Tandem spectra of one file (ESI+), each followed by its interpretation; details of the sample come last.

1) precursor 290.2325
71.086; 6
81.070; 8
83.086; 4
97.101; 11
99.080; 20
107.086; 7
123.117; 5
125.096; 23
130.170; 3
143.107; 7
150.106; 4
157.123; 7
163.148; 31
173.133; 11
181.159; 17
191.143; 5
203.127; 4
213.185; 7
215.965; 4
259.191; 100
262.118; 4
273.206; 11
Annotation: Likely formula C15H28O4 ([M+NH4]+, ion C15H32NO4+). Class: Fatty Acyls. (p = 0.95). Retention 22.6 min.
Peaks: 273.206 C15H29O4+ (loss of NH3); 259.191 C14H27O4+ (loss of CH5N); 213.185 C13H25O2+ (loss of C2H7NO2); 203.127 C10H19O4+ (loss of C5H13N); 191.143 C13H19O+ (loss of C2H13NO3); 181.159 C12H21O+ (loss of C3H11NO3); 173.133 C13H17+ (loss of C2H15NO4); 163.148 C12H19+ (loss of C3H13NO4); 157.123 C9H17O2+ (loss of C6H15NO2); 143.107 C8H15O2+ (loss of C7H17NO2); 125.096 C8H13O+ (loss of C7H19NO3); 123.117 C9H15+ (loss of C6H17NO4); 107.086 C8H11+ (loss of C7H21NO4); 99.080 C6H11O+ (loss of C9H21NO3); 97.101 C7H13+ (loss of C8H19NO4); 83.086 C6H11+; 81.070 C6H9+; 71.086 C5H11+
Structure candidates for C15H28O4 [M+NH4]+, most likely first: Dimethyl brassylate, COC(=O)CCCCCCCCCCCC(=O)OC 0.27; not listed 0.73

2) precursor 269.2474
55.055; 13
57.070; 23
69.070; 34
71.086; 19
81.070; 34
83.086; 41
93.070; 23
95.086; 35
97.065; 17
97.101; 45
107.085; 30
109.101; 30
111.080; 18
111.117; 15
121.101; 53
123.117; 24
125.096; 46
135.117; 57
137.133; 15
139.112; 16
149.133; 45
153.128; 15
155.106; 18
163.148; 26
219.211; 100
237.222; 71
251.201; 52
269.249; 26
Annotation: Ion formula C17H33O2+; adduct and structure open. (p = 1.00). Retention 23.1 min.
Peaks: 269.249 C17H33O2+ precursor; 237.222 C16H29O+ (loss of CH4O); 219.211 C16H27+ (loss of CH6O2); 155.106 C9H15O2+ (loss of C8H18); 153.128 C10H17O+ (loss of C7H16O); 139.112 C9H15O+ (loss of C8H18O); 137.133 C10H17+ (loss of C7H16O2); 135.117 C10H15+ (loss of C7H18O2); 125.096 C8H13O+ (loss of C9H20O); 123.117 C9H15+ (loss of C8H18O2); 111.117 C8H15+ (loss of C9H18O2); 111.080 C7H11O+ (loss of C10H22O); 109.101 C8H13+ (loss of C9H20O2); 107.085 C8H11+ (loss of C9H22O2); 97.101 C7H13+ (loss of C10H20O2); 97.065 C6H9O+ (loss of C11H24O); 95.086 C7H11+ (loss of C10H22O2); 93.070 C7H9+ (loss of C10H24O2); 83.086 C6H11+ (loss of C11H22O2); 81.070 C6H9+ (loss of C11H24O2); 71.086 C5H11+ (loss of C12H22O2); 69.070 C5H9+; 57.070 C4H9+; 55.055 C4H7+

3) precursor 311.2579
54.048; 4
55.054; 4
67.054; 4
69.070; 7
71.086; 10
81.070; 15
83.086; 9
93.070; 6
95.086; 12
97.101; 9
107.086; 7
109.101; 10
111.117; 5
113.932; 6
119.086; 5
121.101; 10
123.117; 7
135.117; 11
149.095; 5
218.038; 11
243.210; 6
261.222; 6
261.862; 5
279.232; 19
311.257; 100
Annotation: Ion formula C19H35O3+; adduct and structure open. (p = 1.00). Retention 23.1 min.
Peaks: 311.257 C19H35O3+ precursor; 279.232 C18H31O2+ (loss of CH4O); 261.222 C18H29O+ (loss of CH6O2); 243.210 C18H27+ (loss of CH8O3); 149.095 C10H13O+ (loss of C9H22O2); 135.117 C10H15+ (loss of C9H20O3); 123.117 C9H15+ (loss of C10H20O3); 119.086 C9H11+ (loss of C10H24O3); 111.117 C8H15+; 109.101 C8H13+; 107.086 C8H11+; 97.101 C7H13+; 95.086 C7H11+; 93.070 C7H9+; 83.086 C6H11+; 81.070 C6H9+; 71.086 C5H11+; 69.070 C5H9+; 67.054 C5H7+; 55.054 C4H7+

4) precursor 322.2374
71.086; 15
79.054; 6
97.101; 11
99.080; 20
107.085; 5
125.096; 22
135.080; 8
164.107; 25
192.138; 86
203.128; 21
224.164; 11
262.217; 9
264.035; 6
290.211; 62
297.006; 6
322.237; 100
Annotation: Likely formula C19H31NO3 ([M+H]+, ion C19H32NO3+). Class: Organooxygen compounds. (p = 0.98). Retention 22.7 min.
Peaks: 322.237 C19H32NO3+ precursor; 290.211 C18H28NO2+ (loss of CH4O); 262.217 C17H28NO+ (loss of C2H4O2); 224.164 C13H22NO2+ (loss of C6H10O); 192.138 C12H18NO+ (loss of C7H14O2); 164.107 C10H14NO+ (loss of C9H18O2); 135.080 C9H11O+ (loss of C10H21NO2); 125.096 C8H13O+ (loss of C11H19NO2); 107.085 C8H11+; 99.080 C6H11O+; 97.101 C7H13+; 79.054 C6H7+; 71.086 C5H11+

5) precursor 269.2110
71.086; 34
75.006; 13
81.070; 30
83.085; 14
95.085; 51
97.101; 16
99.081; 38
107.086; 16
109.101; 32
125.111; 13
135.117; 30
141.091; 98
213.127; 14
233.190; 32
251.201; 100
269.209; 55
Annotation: Ion formula C16H29O3+; adduct and structure open. (p = 0.98). Retention 23.0 min.
Peaks: 269.209 C16H29O3+ precursor; 251.201 C16H27O2+ (loss of H2O); 233.190 C16H25O+ (loss of 2 H2O); 141.091 C8H13O2+ (loss of C8H16O); 135.117 C10H15+ (loss of C6H14O3); 109.101 C8H13+ (loss of C8H16O3); 107.086 C8H11+ (loss of C8H18O3); 99.081 C6H11O+ (loss of C10H18O2); 97.101 C7H13+ (loss of C9H16O3); 95.085 C7H11+ (loss of C9H18O3); 83.085 C6H11+ (loss of C10H18O3); 81.070 C6H9+ (loss of C10H20O3); 71.086 C5H11+ (loss of C11H18O3)

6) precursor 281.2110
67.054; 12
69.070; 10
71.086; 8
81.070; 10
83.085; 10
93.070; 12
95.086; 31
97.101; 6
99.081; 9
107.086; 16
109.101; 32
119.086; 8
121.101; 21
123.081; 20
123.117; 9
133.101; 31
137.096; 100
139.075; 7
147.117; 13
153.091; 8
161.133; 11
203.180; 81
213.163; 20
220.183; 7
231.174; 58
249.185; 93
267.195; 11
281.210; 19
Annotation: Ion formula C17H29O3+; adduct and structure open. (p = 1.00). Retention 22.7 min.
Peaks: 281.210 C17H29O3+ precursor; 267.195 C16H27O3+ (loss of CH2); 249.185 C16H25O2+ (loss of CH4O); 231.174 C16H23O+ (loss of CH6O2); 213.163 C16H21+ (loss of CH8O3); 203.180 C15H23+ (loss of C2H6O3); 161.133 C12H17+ (loss of C5H12O3); 153.091 C9H13O2+ (loss of C8H16O); 147.117 C11H15+ (loss of C6H14O3); 139.075 C8H11O2+ (loss of C9H18O); 137.096 C9H13O+ (loss of C8H16O2); 133.101 C10H13+ (loss of C7H16O3); 123.117 C9H15+ (loss of C8H14O3); 123.081 C8H11O+ (loss of C9H18O2); 119.086 C9H11+ (loss of C8H18O3); 109.101 C8H13+ (loss of C9H16O3); 107.086 C8H11+ (loss of C9H18O3); 99.081 C6H11O+ (loss of C11H18O2); 97.101 C7H13+ (loss of C10H16O3); 95.086 C7H11+ (loss of C10H18O3); 93.070 C7H9+ (loss of C10H20O3); 83.085 C6H11+ (loss of C11H18O3); 81.070 C6H9+; 71.086 C5H11+; 69.070 C5H9+; 67.054 C5H7+

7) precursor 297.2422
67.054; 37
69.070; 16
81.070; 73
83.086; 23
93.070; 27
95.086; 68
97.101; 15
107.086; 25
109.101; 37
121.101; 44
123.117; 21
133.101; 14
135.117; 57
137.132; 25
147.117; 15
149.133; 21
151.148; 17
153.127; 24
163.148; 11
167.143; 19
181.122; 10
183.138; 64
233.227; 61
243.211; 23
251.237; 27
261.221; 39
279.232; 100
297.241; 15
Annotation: Ion formula C18H33O3+; adduct and structure open. (p = 1.00). Retention 22.7 min.
Peaks: 297.241 C18H33O3+ precursor; 279.232 C18H31O2+ (loss of H2O); 261.221 C18H29O+ (loss of 2 H2O); 251.237 C17H31O+ (loss of CH2O2); 243.211 C18H27+ (loss of 3 H2O); 233.227 C17H29+ (loss of CH2O2 + H2O); 183.138 C11H19O2+ (loss of C7H14O); 181.122 C11H17O2+ (loss of C7H16O); 167.143 C11H19O+ (loss of C7H14O2); 163.148 C12H19+ (loss of C6H14O3); 153.127 C10H17O+ (loss of C8H16O2); 151.148 C11H19+ (loss of C7H14O3); 149.133 C11H17+ (loss of C7H16O3); 147.117 C11H15+ (loss of C7H18O3); 137.132 C10H17+ (loss of C8H16O3); 135.117 C10H15+ (loss of C8H18O3); 133.101 C10H13+ (loss of C8H20O3); 123.117 C9H15+ (loss of C9H18O3); 109.101 C8H13+ (loss of C10H20O3); 107.086 C8H11+ (loss of C10H22O3); 97.101 C7H13+; 95.086 C7H11+; 93.070 C7H9+; 83.086 C6H11+; 81.070 C6H9+; 69.070 C5H9+; 67.054 C5H7+

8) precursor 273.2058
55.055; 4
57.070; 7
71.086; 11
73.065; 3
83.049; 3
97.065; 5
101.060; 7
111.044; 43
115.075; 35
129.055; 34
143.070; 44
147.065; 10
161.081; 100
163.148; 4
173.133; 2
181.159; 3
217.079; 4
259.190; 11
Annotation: Likely formula C15H28O4 ([M+H]+, ion C15H29O4+). (p = 0.97). Retention 22.7 min.
Peaks: 259.190 C14H27O4+ (loss of CH2); 163.148 C12H19+ (loss of C3H10O4); 161.081 C7H13O4+ (loss of C8H16); 147.065 C6H11O4+ (loss of C9H18); 143.070 C7H11O3+ (loss of C8H18O); 129.055 C6H9O3+ (loss of C9H20O); 115.075 C6H11O2+ (loss of C9H18O2); 111.044 C6H7O2+ (loss of C9H22O2); 101.060 C5H9O2+ (loss of C10H20O2); 97.065 C6H9O+ (loss of C9H20O3); 71.086 C5H11+; 57.070 C4H9+

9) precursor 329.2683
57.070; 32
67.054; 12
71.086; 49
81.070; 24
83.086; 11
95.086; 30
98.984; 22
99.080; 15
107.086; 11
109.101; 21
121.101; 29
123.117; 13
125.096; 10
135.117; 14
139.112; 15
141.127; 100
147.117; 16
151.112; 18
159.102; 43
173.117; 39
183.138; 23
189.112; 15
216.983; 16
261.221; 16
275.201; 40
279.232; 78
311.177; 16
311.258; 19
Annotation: Likely formula C19H36O4 ([M+H]+, ion C19H37O4+). (p = 0.96). Retention 22.6 min.
Peaks: 311.258 C19H35O3+ (loss of H2O); 279.232 C18H31O2+ (loss of CH6O2); 261.221 C18H29O+ (loss of CH8O3); 189.112 C9H17O4+ (loss of C10H20); 183.138 C11H19O2+ (loss of C8H18O2); 173.117 C9H17O3+ (loss of C10H20O); 159.102 C8H15O3+ (loss of C11H22O); 151.112 C10H15O+ (loss of C9H22O3); 147.117 C11H15+ (loss of C8H22O4); 141.127 C9H17O+ (loss of C10H20O3); 139.112 C9H15O+ (loss of C10H22O3); 135.117 C10H15+ (loss of C9H22O4); 125.096 C8H13O+; 123.117 C9H15+; 109.101 C8H13+; 107.086 C8H11+; 99.080 C6H11O+; 95.086 C7H11+; 83.086 C6H11+; 81.070 C6H9+; 71.086 C5H11+; 67.054 C5H7+; 57.070 C4H9+

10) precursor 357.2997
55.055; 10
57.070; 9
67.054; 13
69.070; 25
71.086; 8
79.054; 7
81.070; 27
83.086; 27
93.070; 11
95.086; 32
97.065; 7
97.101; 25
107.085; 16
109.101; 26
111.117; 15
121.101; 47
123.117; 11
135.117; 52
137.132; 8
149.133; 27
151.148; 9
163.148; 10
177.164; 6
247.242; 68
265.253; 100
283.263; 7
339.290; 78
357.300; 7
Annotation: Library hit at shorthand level: MG 18:1 | C21H40O4 | [M+H]+. Retention 22.5 min.
Peaks: 357.300 C21H41O4+ precursor; 339.290 C21H39O3+ (loss of H2O); 283.263 C18H35O2+ (loss of C3H6O2); 265.253 C18H33O+ (loss of C3H8O3); 247.242 C18H31+ (loss of C3H10O4); 177.164 C13H21+ (loss of C8H20O4); 163.148 C12H19+ (loss of C9H22O4); 151.148 C11H19+; 149.133 C11H17+; 137.132 C10H17+; 135.117 C10H15+; 123.117 C9H15+; 111.117 C8H15+; 109.101 C8H13+; 107.085 C8H11+; 97.101 C7H13+; 97.065 C6H9O+; 95.086 C7H11+; 93.070 C7H9+; 83.086 C6H11+; 81.070 C6H9+; 79.054 C6H7+; 71.086 C5H11+; 69.070 C5H9+; 67.054 C5H7+; 57.070 C4H9+; 55.055 C4H7+

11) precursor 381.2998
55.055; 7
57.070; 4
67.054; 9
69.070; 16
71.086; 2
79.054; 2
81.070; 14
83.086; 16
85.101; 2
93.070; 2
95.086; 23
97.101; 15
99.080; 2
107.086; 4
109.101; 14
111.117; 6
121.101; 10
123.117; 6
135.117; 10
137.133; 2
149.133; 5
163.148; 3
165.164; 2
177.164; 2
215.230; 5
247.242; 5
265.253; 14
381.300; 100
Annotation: Ion formula C23H41O4+; adduct and structure open. Class: Glycerolipids. (p = 1.00). Retention 22.9 min.
Peaks: 381.300 C23H41O4+ precursor; 265.253 C18H33O+ (loss of C5H8O3); 247.242 C18H31+ (loss of C5H10O4); 177.164 C13H21+; 165.164 C12H21+; 163.148 C12H19+; 149.133 C11H17+; 137.133 C10H17+; 135.117 C10H15+; 123.117 C9H15+; 111.117 C8H15+; 109.101 C8H13+; 107.086 C8H11+; 99.080 C6H11O+; 97.101 C7H13+; 95.086 C7H11+; 93.070 C7H9+; 85.101 C6H13+; 83.086 C6H11+; 81.070 C6H9+; 79.054 C6H7+; 71.086 C5H11+; 69.070 C5H9+; 67.054 C5H7+; 57.070 C4H9+; 55.055 C4H7+

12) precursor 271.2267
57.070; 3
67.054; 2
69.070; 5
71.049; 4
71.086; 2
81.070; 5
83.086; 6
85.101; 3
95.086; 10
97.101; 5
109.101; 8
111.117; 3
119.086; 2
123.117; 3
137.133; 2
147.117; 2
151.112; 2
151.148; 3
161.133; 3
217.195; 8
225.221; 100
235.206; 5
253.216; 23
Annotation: Ion formula C16H31O3+; adduct and structure open. Class: Fatty Acyls. (p = 1.00). Retention 22.6 min.
Peaks: 253.216 C16H29O2+ (loss of H2O); 235.206 C16H27O+ (loss of 2 H2O); 225.221 C15H29O+ (loss of CH2O2); 217.195 C16H25+ (loss of 3 H2O); 109.101 C8H13+ (loss of C8H18O3); 97.101 C7H13+ (loss of C9H18O3); 95.086 C7H11+ (loss of C9H20O3); 83.086 C6H11+ (loss of C10H20O3); 81.070 C6H9+ (loss of C10H22O3); 71.049 C4H7O+; 69.070 C5H9+

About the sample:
Source given for the study: environmental samples
Study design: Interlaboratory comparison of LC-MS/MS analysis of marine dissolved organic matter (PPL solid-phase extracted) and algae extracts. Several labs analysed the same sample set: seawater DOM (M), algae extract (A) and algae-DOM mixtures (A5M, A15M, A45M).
Extract: PPL solid-phase extraction
Material: algae extract
Method: laboratory 24
Project: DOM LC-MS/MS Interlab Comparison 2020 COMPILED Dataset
